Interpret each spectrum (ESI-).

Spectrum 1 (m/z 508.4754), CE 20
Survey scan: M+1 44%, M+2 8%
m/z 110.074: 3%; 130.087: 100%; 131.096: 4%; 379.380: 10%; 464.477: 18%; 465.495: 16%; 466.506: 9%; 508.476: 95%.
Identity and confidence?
C32H62NO3-; most likely C32H63NO3 as [M-H]-. No structure assigned. Likely class: Carboxylic acids and derivatives. Retention 4.9 min.
Peaks: 508.476 C32H62NO3- precursor | 130.087 C6H12NO2-
Ranked candidates for C32H63NO3 [M-H]-: 2-(hexacosanoylamino)-4-methylpentanoic acid, CCCCCCCCCCCCCCCCCCCCCCCCCC(=O)NC(CC(C)C)C(=O)O (in silico) (0.16) | 2-(hexacosanoylamino)-3-methylpentanoic acid, CCCCCCCCCCCCCCCCCCCCCCCCCC(=O)NC(C(=O)O)C(C)CC (in silico) (0.09) | not listed (0.75)

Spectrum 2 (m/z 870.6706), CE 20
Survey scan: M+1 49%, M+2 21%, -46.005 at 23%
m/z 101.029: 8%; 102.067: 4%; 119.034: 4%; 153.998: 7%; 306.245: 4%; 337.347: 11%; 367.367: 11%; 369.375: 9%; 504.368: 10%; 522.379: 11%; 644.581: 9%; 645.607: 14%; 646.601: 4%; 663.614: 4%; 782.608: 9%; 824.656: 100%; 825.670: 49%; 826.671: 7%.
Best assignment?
The ion is C49H92NO11-. Likely class: Sphingolipids. Retention 5.5 min.
Peaks: 825.670 C48H91NO9-• | 824.656 C48H90NO9- | 646.601 C38H80NO6- | 644.581 C38H78NO6- | 522.379 C30H52NO6- | 369.375 C24H49O2- | 337.347 C23H45O- | 119.034 C4H7O4-

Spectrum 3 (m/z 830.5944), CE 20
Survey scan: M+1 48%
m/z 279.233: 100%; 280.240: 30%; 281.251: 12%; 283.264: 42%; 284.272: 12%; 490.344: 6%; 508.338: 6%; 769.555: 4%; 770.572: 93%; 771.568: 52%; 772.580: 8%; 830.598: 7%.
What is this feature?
Level 3: PC 18:0_18:2 | C44H84NO8P | [M+HCOO]-. Retention 4.7 min.
Peaks: 830.598 C45H85NO10P- precursor | 770.572 C43H81NO8P- | 508.338 C25H51NO7P- | 283.264 C18H35O2- | 279.233 C18H31O2-

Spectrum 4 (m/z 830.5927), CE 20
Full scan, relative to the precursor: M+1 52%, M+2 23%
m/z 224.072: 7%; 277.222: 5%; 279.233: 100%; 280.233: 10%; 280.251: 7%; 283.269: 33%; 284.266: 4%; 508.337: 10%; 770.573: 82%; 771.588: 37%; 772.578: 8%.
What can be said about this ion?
C45H85NO10P-; most likely C44H84NO8P as [M+HCOO]-. No structure assigned. Retention 4.7 min.
Peaks: 771.588 C44H84O8P- | 770.573 C43H81NO8P- | 508.337 C29H48O7-• | 279.233 C18H31O2- | 224.072 C14H10NO2-

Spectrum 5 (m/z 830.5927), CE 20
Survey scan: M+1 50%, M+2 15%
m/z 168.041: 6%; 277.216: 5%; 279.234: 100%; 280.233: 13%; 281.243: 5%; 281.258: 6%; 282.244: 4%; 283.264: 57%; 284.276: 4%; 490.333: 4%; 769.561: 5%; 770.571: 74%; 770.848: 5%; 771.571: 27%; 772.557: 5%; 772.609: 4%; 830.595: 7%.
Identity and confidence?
[M+HCOO]- of PC 18:0_18:2, C44H84NO8P (rule-based lipid annotation). Double-bond positions are not determined. Retention 4.7 min.
Peaks: 830.595 C45H85NO10P- precursor | 770.571 C43H81NO8P- | 283.264 C18H35O2- | 282.244 C17H32NO2- | 279.234 C18H31O2-

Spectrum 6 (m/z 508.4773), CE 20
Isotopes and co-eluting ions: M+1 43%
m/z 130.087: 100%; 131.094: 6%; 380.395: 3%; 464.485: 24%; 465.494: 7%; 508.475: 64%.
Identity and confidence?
C32H62NO3-; most likely C32H63NO3 as [M-H]-. No structure assigned. Likely class: Carboxylic acids and derivatives. Retention 4.9 min.
Peaks: 508.475 C32H62NO3- precursor | 464.485 C31H62NO- | 130.087 C6H12NO2-
Ranked candidates for C32H63NO3 [M-H]-: 2-(hexacosanoylamino)-4-methylpentanoic acid, CCCCCCCCCCCCCCCCCCCCCCCCCC(=O)NC(CC(C)C)C(=O)O (in silico) (0.16) | 2-(hexacosanoylamino)-3-methylpentanoic acid, CCCCCCCCCCCCCCCCCCCCCCCCCC(=O)NC(C(=O)O)C(C)CC (in silico) (0.09) | not listed (0.75)

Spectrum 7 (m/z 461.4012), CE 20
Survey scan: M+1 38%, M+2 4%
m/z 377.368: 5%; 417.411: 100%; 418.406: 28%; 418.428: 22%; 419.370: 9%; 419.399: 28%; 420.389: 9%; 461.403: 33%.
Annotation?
C30H53O3-; most likely C30H54O3 as [M-H]-. No structure assigned. Retention 5.1 min.
Peaks: 461.403 C30H53O3- precursor | 417.411 C29H53O-
Ranked candidates for C30H54O3 [M-H]-: CCCCCCCCCCCCCCCCCCCCCCCCCc1cc(O)cc(=O)o1 (in silico) (0.19) | not listed (0.81)

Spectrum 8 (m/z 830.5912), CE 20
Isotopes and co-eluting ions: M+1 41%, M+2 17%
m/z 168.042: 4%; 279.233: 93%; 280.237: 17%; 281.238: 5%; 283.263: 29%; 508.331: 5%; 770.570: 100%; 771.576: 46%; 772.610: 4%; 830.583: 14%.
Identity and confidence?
Lipid: PC 18:0_18:2 (C44H84NO8P, [M+HCOO]-). Retention 4.7 min.
Peaks: 830.583 C45H85NO10P- precursor | 770.570 C43H81NO8P- | 283.263 C18H35O2- | 279.233 C18H31O2-

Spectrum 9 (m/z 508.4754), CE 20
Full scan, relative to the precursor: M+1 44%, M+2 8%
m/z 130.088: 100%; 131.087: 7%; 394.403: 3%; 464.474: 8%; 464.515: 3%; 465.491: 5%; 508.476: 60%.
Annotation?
C32H62NO3-; most likely C32H63NO3 as [M-H]-. No structure assigned. Retention 4.9 min.
Peaks: 508.476 C32H62NO3- precursor | 131.087 C10H11- | 130.088 C6H12NO2-
Ranked candidates for C32H63NO3 [M-H]-: 2-(hexacosanoylamino)-4-methylpentanoic acid, CCCCCCCCCCCCCCCCCCCCCCCCCC(=O)NC(CC(C)C)C(=O)O (in silico) (0.16) | 2-(hexacosanoylamino)-3-methylpentanoic acid, CCCCCCCCCCCCCCCCCCCCCCCCCC(=O)NC(C(=O)O)C(C)CC (in silico) (0.09) | not listed (0.75)

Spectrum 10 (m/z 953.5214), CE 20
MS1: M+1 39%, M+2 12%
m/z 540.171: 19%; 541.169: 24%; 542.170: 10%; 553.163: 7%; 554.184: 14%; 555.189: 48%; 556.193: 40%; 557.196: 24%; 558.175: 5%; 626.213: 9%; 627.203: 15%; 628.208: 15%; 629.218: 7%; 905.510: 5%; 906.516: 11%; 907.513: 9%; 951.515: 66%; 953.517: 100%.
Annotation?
Unassigned. Retention 4.8 min.

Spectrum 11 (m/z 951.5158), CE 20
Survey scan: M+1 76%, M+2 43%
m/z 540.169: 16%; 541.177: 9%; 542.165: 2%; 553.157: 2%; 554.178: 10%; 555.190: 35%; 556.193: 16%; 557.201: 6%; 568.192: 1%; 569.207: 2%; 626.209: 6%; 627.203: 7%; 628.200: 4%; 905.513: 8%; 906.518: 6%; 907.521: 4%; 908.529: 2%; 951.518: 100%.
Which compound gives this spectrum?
No annotation. Retention 4.8 min.

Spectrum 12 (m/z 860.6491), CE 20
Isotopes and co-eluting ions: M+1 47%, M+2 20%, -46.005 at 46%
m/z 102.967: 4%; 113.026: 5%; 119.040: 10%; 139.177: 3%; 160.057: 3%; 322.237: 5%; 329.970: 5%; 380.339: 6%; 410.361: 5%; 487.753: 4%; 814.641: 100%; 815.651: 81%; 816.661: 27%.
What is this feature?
Level 3: C46H89NO10 | [M+HCOO]- | HexCer 40:1;O4 or isomer. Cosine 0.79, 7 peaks. Retention 4.8 min.
Peaks: 814.641 C46H88NO10- | 410.361 C25H48NO3-

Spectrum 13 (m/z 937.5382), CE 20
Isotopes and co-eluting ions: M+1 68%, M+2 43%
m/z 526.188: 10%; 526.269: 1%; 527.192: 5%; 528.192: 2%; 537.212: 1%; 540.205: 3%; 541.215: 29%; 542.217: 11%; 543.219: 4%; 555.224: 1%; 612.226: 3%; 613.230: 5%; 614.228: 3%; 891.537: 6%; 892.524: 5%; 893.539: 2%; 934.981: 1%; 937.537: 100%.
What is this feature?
No confident match or formula. Retention 5.6 min.

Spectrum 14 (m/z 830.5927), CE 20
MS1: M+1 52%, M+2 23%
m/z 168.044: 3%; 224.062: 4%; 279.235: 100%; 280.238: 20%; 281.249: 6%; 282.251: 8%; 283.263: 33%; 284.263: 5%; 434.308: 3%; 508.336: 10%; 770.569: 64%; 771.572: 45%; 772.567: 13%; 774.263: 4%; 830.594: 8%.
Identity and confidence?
PC 18:0_18:2, C44H84NO8P, [M+HCOO]-; phosphatidylcholine by its class-specific fragments. Retention 4.7 min.
Peaks: 830.594 C45H85NO10P- precursor | 770.569 C43H81NO8P- | 283.263 C18H35O2- | 281.249 C18H33O2-

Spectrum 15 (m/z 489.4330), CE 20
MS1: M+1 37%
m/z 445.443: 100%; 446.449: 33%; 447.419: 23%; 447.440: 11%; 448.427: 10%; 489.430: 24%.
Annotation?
C32H57O3-; most likely C32H58O3 as [M-H]-. No structure assigned. Retention 5.5 min.
Peaks: 489.430 C32H57O3- precursor | 447.419 C30H55O2- | 445.443 C31H57O-
Ranked candidates for C32H58O3 [M-H]-: CCCCCCCCCCCCCCCCCCCCCCCCCCCc1cc(O)cc(=O)o1 (in silico) (0.15) | isotenuifolide, C=C1OC(=O)C(=CCCCCCCCCCCCCCCCCCCCCCCCCCC)C1O (0.03) | not listed (0.82)

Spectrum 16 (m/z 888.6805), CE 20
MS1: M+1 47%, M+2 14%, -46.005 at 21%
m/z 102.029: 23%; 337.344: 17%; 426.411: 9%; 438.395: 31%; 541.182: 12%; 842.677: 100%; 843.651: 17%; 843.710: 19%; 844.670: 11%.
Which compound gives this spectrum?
The ion is C49H94NO12-. Likely class: Sphingolipids. Retention 5.3 min.
Peaks: 843.651 C48H91O11- | 842.677 C48H92NO10- | 438.395 C27H52NO3- | 426.411 C30H52N-

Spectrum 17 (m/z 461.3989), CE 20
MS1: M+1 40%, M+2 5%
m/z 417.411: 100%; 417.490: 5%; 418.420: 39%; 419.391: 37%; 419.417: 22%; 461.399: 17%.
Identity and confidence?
C30H53O3-; most likely C30H54O3 as [M-H]-. No structure assigned. Retention 5.0 min.
Peaks: 461.399 C30H53O3- precursor | 419.391 C28H51O2- | 417.411 C29H53O-
Ranked candidates for C30H54O3 [M-H]-: CCCCCCCCCCCCCCCCCCCCCCCCCc1cc(O)cc(=O)o1 (in silico) (0.14) | not listed (0.86)

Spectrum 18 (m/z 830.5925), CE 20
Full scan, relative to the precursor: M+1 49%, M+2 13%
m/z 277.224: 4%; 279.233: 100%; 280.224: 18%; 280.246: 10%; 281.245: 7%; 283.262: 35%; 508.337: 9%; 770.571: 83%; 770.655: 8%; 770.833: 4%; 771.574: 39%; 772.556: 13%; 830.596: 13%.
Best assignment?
[M+HCOO]- of PC 18:0_18:2, C44H84NO8P (rule-based lipid annotation). Retention 4.7 min.
Peaks: 830.596 C45H85NO10P- precursor | 770.571 C43H81NO8P- | 283.262 C18H35O2- | 279.233 C18H31O2-

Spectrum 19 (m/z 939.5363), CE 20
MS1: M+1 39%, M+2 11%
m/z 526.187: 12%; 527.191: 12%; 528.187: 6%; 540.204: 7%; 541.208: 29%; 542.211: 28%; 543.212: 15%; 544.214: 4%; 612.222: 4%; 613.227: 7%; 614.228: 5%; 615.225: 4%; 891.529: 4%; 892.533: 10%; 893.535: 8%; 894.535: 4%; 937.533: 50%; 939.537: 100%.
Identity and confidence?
No annotation. Retention 5.2 min.

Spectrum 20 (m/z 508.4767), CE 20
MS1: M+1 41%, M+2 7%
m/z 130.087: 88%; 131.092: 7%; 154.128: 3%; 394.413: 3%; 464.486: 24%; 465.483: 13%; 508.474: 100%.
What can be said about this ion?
C32H62NO3-; most likely C32H63NO3 as [M-H]-. No structure assigned. Likely class: Carboxylic acids and derivatives. Retention 4.8 min.
Peaks: 508.474 C32H62NO3- precursor | 464.486 C31H62NO- | 130.087 C6H12NO2-
Ranked candidates for C32H63NO3 [M-H]-: 2-(hexacosanoylamino)-4-methylpentanoic acid, CCCCCCCCCCCCCCCCCCCCCCCCCC(=O)NC(CC(C)C)C(=O)O (in silico) (0.16) | 2-(hexacosanoylamino)-3-methylpentanoic acid, CCCCCCCCCCCCCCCCCCCCCCCCCC(=O)NC(C(=O)O)C(C)CC (in silico) (0.09) | not listed (0.75)

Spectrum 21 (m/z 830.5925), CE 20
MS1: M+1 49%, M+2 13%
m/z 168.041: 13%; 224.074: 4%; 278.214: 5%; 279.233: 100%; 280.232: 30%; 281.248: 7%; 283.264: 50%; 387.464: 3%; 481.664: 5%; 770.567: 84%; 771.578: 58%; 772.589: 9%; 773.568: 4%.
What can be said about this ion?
Head-group and chain ions give phosphatidylcholine: PC 18:0_18:2, C44H84NO8P, [M+HCOO]-. Retention 4.7 min.
Peaks: 771.578 C43H82NO8P-• | 770.567 C43H81NO8P- | 283.264 C18H35O2- | 281.248 C18H33O2- | 279.233 C18H31O2- | 278.214 C17H28NO2-

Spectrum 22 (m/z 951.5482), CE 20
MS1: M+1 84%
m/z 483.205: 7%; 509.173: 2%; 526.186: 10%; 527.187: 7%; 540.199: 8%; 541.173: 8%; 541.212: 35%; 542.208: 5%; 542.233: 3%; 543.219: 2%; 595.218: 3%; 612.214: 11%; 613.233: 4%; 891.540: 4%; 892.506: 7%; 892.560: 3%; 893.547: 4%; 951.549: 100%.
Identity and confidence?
No confident match or formula. Retention 5.2 min.

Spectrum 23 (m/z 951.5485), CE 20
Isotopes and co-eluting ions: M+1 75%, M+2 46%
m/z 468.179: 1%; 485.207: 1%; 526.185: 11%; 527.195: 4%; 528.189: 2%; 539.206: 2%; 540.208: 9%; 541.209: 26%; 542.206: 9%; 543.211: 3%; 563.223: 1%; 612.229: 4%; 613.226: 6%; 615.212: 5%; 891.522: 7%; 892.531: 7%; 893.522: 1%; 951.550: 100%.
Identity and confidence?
Not annotated. Retention 5.3 min.

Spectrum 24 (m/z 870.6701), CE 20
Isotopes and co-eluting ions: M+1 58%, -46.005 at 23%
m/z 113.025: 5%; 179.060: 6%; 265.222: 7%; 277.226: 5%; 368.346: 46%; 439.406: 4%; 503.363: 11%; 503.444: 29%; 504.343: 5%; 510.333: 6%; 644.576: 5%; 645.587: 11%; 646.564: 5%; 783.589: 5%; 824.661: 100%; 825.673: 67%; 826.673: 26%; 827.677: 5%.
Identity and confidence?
The ion is C49H92NO11-. Retention 5.5 min.
Peaks: 826.673 C48H92NO9- | 825.673 C48H91NO9-• | 824.661 C48H90NO9- | 646.564 C37H76NO7- | 503.444 C33H59O3- | 368.346 C27H44-• | 113.025 C5H5O3-

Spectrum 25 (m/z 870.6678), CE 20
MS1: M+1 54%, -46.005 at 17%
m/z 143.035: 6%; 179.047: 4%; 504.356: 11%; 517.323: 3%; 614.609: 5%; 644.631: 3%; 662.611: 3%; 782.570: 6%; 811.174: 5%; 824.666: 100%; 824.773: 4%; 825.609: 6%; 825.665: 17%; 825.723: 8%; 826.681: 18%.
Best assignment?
The ion is C49H92NO11-. Retention 5.5 min.
Peaks: 826.681 C48H92NO9- | 825.665 C48H91NO9-• | 825.609 C47H85O11- | 824.666 C48H90NO9- | 614.609 C38H80NO4- | 504.356 C26H50NO8- | 143.035 C6H7O4-

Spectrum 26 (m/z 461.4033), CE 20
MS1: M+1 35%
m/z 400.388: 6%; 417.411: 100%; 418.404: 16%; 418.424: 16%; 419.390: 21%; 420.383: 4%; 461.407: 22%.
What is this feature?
C30H53O3-; most likely C30H54O3 as [M-H]-. No structure assigned. Retention 5.0 min.
Peaks: 419.390 C28H51O2- | 417.411 C29H53O-
Ranked candidates for C30H54O3 [M-H]-: CCCCCCCCCCCCCCCCCCCCCCCCCc1cc(O)cc(=O)o1 (in silico) (0.19) | not listed (0.81)

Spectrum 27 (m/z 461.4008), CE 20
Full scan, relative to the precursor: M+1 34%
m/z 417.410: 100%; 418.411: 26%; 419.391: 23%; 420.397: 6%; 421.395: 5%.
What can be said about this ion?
C30H53O3-; most likely C30H54O3 as [M-H]-. No structure assigned. Retention 5.0 min.
Peaks: 419.391 C28H51O2- | 417.410 C29H53O-
Ranked candidates for C30H54O3 [M-H]-: CCCCCCCCCCCCCCCCCCCCCCCCCc1cc(O)cc(=O)o1 (in silico) (0.14) | not listed (0.86)

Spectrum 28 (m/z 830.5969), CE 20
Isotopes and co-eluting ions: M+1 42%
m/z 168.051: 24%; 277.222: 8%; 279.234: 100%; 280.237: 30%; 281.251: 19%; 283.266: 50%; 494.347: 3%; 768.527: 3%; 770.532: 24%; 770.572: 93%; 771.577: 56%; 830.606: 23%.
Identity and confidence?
PC 36:2, C44H84NO8P, [M+HCOO]-; phosphatidylcholine by its class-specific fragments. Retention 4.7 min.
Peaks: 771.577 C43H82NO8P-• | 770.572 C43H81NO8P- | 770.532 C42H77NO9P- | 283.266 C18H35O2- | 279.234 C18H31O2- | 168.051 C4H10NO6-

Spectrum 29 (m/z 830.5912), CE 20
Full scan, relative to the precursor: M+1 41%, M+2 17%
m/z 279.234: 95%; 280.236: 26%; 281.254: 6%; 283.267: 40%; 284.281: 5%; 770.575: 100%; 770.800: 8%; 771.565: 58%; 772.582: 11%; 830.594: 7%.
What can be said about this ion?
[M+HCOO]- of PC 18:0_18:2, C44H84NO8P (rule-based lipid annotation). Retention 4.7 min.
Peaks: 830.594 C45H85NO10P- precursor | 279.234 C18H31O2-

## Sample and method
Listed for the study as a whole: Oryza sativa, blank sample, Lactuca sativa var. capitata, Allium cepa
Instrument: Waters Xevo G2 Q-Tof
Sample metadata: tissue: leaf, stem; growth med: soil (promix and vermiculite); organism: Cucumis melo var. cantalupo
Dataset: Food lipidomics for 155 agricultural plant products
